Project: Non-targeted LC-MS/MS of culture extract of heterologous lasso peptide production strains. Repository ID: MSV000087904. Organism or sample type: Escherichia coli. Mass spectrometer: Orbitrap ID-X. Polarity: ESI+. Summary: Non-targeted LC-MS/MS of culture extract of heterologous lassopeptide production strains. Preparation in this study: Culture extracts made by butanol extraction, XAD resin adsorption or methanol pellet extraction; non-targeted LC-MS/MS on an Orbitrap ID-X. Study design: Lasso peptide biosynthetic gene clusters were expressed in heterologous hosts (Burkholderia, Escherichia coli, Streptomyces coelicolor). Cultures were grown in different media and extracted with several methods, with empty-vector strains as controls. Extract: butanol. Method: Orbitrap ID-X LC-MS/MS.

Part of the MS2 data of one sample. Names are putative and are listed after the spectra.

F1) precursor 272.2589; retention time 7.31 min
m/z 58.0650, Int. 100 = C3H8N+ | m/z 62.0599, Int. 13 = C2H8NO+ | m/z 69.0696, Int. 6 = C5H9+ | m/z 71.0487, Int. 3 | m/z 95.0856, Int. 2 | m/z 149.0010, Int. 2 | m/z 272.2594, Int. 30 = C16H34NO2+ precursor
F2) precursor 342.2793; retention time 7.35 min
m/z 67.0541, Int. 1 | m/z 74.0599, Int. 6 = C3H8NO+ | m/z 81.0697, Int. 2 | m/z 91.0541, Int. 100 = C7H7+ | m/z 93.0698, Int. 1 | m/z 100.1120, Int. 2 | m/z 107.0854, Int. 2 | m/z 109.1011, Int. 5 = C8H13+ | m/z 123.1168, Int. 1 | m/z 133.1011, Int. 2 | m/z 149.1322, Int. 2 | m/z 151.1117, Int. 2 | m/z 165.1274, Int. 4 | m/z 177.1635, Int. 1 | m/z 189.1638, Int. 3 | m/z 207.1745, Int. 27 = C14H23O+ | m/z 250.2167, Int. 53 = C16H28NO+ | m/z 342.2793, Int. 54 = C23H36NO+ precursor
F3) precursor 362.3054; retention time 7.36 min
m/z 64.9133, Int. 3 | m/z 69.0700, Int. 4 | m/z 81.0698, Int. 6 = C6H9+ | m/z 91.0541, Int. 100 = C7H7+ | m/z 92.0576, Int. 13 | m/z 95.0852, Int. 7 = C7H11+ | m/z 97.0649, Int. 4 = C6H9O+ | m/z 122.0075, Int. 3 | m/z 144.1381, Int. 6 = C8H18NO+ | m/z 158.1540, Int. 16 = C9H20NO+ | m/z 212.8203, Int. 4 | m/z 238.2533, Int. 7 = C16H32N+ | m/z 254.2481, Int. 18 = C16H32NO+ | m/z 255.2513, Int. 3 | m/z 256.2613, Int. 6 | m/z 272.2586, Int. 6 = C16H34NO2+
F4) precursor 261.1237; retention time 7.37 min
m/z 68.0494, Int. 21 = C4H6N+ | m/z 70.0651, Int. 35 = C4H8N+ | m/z 86.0599, Int. 35 = C4H8NO+ | m/z 91.0541, Int. 4 = C7H7+ | m/z 98.0600, Int. 10 = C5H8NO+ | m/z 107.0491, Int. 13 = C7H7O+ | m/z 113.0711, Int. 2 | m/z 114.0549, Int. 16 = C5H8NO2+ | m/z 119.0488, Int. 2 | m/z 120.0808, Int. 100 = C8H10N+ | m/z 136.0758, Int. 26 = C8H10NO+ | m/z 149.0235, Int. 2 | m/z 155.0818, Int. 5 = C7H11N2O2+ | m/z 170.0687, Int. 5 | m/z 170.0968, Int. 3 | m/z 187.1230, Int. 3 | m/z 215.1185, Int. 2 | m/z 261.1248, Int. 8 = C14H17N2O3+ precursor
F5) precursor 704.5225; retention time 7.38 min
m/z 81.0708, Int. 12 = C6H9+ | m/z 83.0866, Int. 5 | m/z 95.0867, Int. 17 | m/z 109.1022, Int. 7 | m/z 199.8339, Int. 4 | m/z 206.9804, Int. 4 | m/z 272.8773, Int. 4 | m/z 277.7335, Int. 5 | m/z 282.2870, Int. 4 | m/z 325.2772, Int. 5 | m/z 340.9173, Int. 5 | m/z 480.6688, Int. 4 | m/z 563.5140, Int. 100 = C33H72O4P+
F6) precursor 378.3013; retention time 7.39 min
m/z 69.0698, Int. 4 | m/z 74.0154, Int. 3 | m/z 91.0541, Int. 100 = C7H7+ | m/z 114.1275, Int. 11 = C7H16N+ | m/z 129.0143, Int. 3 | m/z 130.1226, Int. 27 = C7H16NO+ | m/z 139.1112, Int. 6 = C9H15O+ | m/z 192.8562, Int. 3 | m/z 240.2328, Int. 4 | m/z 267.2267, Int. 3 | m/z 286.2368, Int. 7 = C16H32NO3+ | m/z 332.2950, Int. 9 = C22H38NO+ | m/z 350.2124, Int. 3 | m/z 378.3025, Int. 43 = C23H40NO3+ precursor
F7) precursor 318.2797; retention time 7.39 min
m/z 58.0651, Int. 41 = C3H8N+ | m/z 91.0541, Int. 100 = C7H7+ | m/z 226.2168, Int. 29 = C14H28NO+ | m/z 318.2793, Int. 24 = C21H36NO+ precursor
F8) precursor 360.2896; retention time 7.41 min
m/z 81.0698, Int. 1 | m/z 84.0806, Int. 3 | m/z 91.0540, Int. 100 = C7H7+ | m/z 99.0802, Int. 4 | m/z 109.1011, Int. 1 | m/z 111.0802, Int. 36 = C7H11O+ | m/z 136.1119, Int. 2 | m/z 225.1847, Int. 6 = C14H25O2+ | m/z 268.2269, Int. 33 = C16H30NO2+ | m/z 360.2888, Int. 44 = C23H38NO2+ precursor
F9) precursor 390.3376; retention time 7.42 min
m/z 91.0538, Int. 100 = C7H7+ | m/z 176.1102, Int. 2 | m/z 207.1909, Int. 2 | m/z 280.2638, Int. 2 | m/z 282.2790, Int. 13 = C18H36NO+ | m/z 298.2743, Int. 34 = C18H36NO2+ | m/z 390.3371, Int. 55 = C25H44NO2+ precursor
F10) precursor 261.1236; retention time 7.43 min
m/z 57.0698, Int. 3 | m/z 68.0493, Int. 18 = C4H6N+ | m/z 70.0650, Int. 31 = C4H8N+ | m/z 86.0599, Int. 31 = C4H8NO+ | m/z 91.0543, Int. 4 | m/z 98.0599, Int. 7 = C5H8NO+ | m/z 107.0491, Int. 12 = C7H7O+ | m/z 113.0712, Int. 3 | m/z 114.0548, Int. 15 = C5H8NO2+ | m/z 119.0492, Int. 3 | m/z 120.0807, Int. 100 = C8H10N+ | m/z 131.0492, Int. 2 | m/z 136.0757, Int. 27 = C8H10NO+ | m/z 149.0237, Int. 2 | m/z 155.0820, Int. 3 | m/z 170.0685, Int. 5 | m/z 219.1750, Int. 10 | m/z 261.1249, Int. 6 = C14H17N2O3+ precursor
F11) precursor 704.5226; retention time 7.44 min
m/z 81.0710, Int. 14 | m/z 83.0863, Int. 5 = C6H11+ | m/z 95.0801, Int. 7 | m/z 95.0869, Int. 17 | m/z 97.1022, Int. 6 | m/z 109.1025, Int. 9 | m/z 168.0036, Int. 5 | m/z 189.9132, Int. 5 | m/z 265.9266, Int. 4 | m/z 294.2827, Int. 5 | m/z 325.2812, Int. 5 | m/z 563.5153, Int. 100 = C33H72O4P+ | m/z 649.4412, Int. 4
F12) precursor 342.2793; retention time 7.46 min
m/z 74.0595, Int. 7 = C3H8NO+ | m/z 81.0697, Int. 3 | m/z 91.0537, Int. 100 = C7H7+ | m/z 93.0697, Int. 2 | m/z 98.0961, Int. 3 | m/z 100.1118, Int. 2 | m/z 105.0694, Int. 2 | m/z 107.0848, Int. 2 | m/z 133.1006, Int. 4 | m/z 151.1113, Int. 9 = C10H15O+ | m/z 156.1298, Int. 1 | m/z 179.1427, Int. 2 | m/z 189.1634, Int. 3 | m/z 207.1742, Int. 23 = C14H23O+ | m/z 208.1694, Int. 3 | m/z 250.2166, Int. 55 = C16H28NO+ | m/z 250.2465, Int. 3 | m/z 342.2795, Int. 65 = C23H36NO+ precursor

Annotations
F1 (272.2589): Ion formula C16H34NO2+; adduct and structure open.
F2 (342.2793): Ion formula C23H36NO+; adduct and structure open.
F3 (362.3054): Ion formula C23H40NO2+; adduct and structure open.
Ranked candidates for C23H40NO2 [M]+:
  0.15 C[N+](C)(CCCCCCCCCCCCCC(=O)O)Cc1ccccc1
  0.85 other
F4 (261.1237): C14H17N2O3+; most likely C14H16N2O3 as [M+H]+. No structure assigned.
Ranked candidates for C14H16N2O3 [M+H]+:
  0.30 cyclo(Phe-4-Hyp), O=C1C(Cc2ccccc2)N=C(O)C2CC(O)CN12
  0.27 cyclo(tyrosyl-prolyl), O=C1NC(Cc2ccc(O)cc2)C(=O)N2CCCC12
  0.09 cyclo(-L-Phe-D-6-Hyp), O=C1C(Cc2ccccc2)N=C(O)C2(O)CCCN12
  0.03 O=C1NC(Cc2ccccc2)C(=O)N2CCC(O)C12
  0.31 other
F5 (704.5225): Ion formula C38H75NO8P+; adduct and structure open.
F6 (378.3013): Ion formula C23H40NO3+; adduct and structure open. Estimated probability 1.00.
F7 (318.2797): C21H36NO+; most likely C21H36NO as [M]+. No structure assigned. Likely class: Benzene and substituted derivatives.
Ranked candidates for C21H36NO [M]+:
  0.23 CC(=O)CCCCCCCCCC[N+](C)(C)Cc1ccccc1 (in silico)
  0.77 other
F8 (360.2896): Ion formula C23H38NO2+; adduct and structure open.
F9 (390.3376): Ion formula C25H44NO2+; adduct and structure open. Estimated probability 0.98.
Ranked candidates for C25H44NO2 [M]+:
  0.16 benzyl-bis(2-hydroxyethyl)-[(E)-tetradec-1-enyl]azanium, CCCCCCCCCCCCC=C[N+](CCO)(CCO)Cc1ccccc1
  0.14 C[N+](C)(CCCCCCCCCCCCCCCC(=O)O)Cc1ccccc1 (in silico)
  0.70 other
F10 (261.1236): C14H17N2O3+; most likely C14H16N2O3 as [M+H]+. No structure assigned. Estimated probability 0.94.
Ranked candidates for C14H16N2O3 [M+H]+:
  0.30 cyclo(Phe-4-Hyp), O=C1C(Cc2ccccc2)N=C(O)C2CC(O)CN12
  0.27 cyclo(tyrosyl-prolyl), O=C1NC(Cc2ccc(O)cc2)C(=O)N2CCCC12
  0.09 cyclo(-L-Phe-D-6-Hyp), O=C1C(Cc2ccccc2)N=C(O)C2(O)CCCN12
  0.03 O=C1NC(Cc2ccccc2)C(=O)N2CCC(O)C12
  0.31 other
F11 (704.5226): Ion formula C38H75NO8P+; adduct and structure open. Likely class: Glycerophospholipids. Estimated probability 0.91.
F12 (342.2793): Ion formula C23H36NO+; adduct and structure open. Estimated probability 1.00.
